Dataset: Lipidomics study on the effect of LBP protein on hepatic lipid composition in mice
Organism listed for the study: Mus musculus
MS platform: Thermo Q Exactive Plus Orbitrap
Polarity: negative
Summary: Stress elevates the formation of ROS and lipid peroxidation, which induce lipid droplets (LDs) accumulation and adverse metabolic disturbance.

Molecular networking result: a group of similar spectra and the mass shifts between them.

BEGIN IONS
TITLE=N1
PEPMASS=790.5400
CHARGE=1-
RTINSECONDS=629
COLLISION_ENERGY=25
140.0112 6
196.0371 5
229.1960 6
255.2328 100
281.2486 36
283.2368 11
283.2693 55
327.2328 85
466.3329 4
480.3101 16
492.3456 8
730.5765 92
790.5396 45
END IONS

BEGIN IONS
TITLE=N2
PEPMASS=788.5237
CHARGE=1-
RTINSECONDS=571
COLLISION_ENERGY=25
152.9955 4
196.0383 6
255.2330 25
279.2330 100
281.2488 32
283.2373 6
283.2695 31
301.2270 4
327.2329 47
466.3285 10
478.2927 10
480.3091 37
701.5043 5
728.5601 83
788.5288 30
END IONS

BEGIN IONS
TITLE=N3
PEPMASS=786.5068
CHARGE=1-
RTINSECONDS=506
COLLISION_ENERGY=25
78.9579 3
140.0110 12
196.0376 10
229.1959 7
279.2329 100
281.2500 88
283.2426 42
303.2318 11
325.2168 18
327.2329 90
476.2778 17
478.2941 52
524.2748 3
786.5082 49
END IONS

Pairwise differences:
N2 vs N3: delta m/z 2.0170, +H2
N1 vs N2: delta m/z 2.0162, +H2

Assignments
N3: Head-group and chain ions give phosphatidylethanolamine: PE 18:2_22:6, C45H74NO8P, [M-H]-. Double-bond positions are not determined.
N2: phosphatidylethanolamine; PE 18:1_22:6; C45H76NO8P; [M-H]-.
N1: Fragments: 492.3456 C25H51NO6P-, 327.2328 C22H31O2-, 281.2486 C18H33O2-, 255.2328 C16H31O2-, 229.1960 C17H25-, 140.0112 C2H7NO4P-. Composition C45H77NO8P-; not identified further.
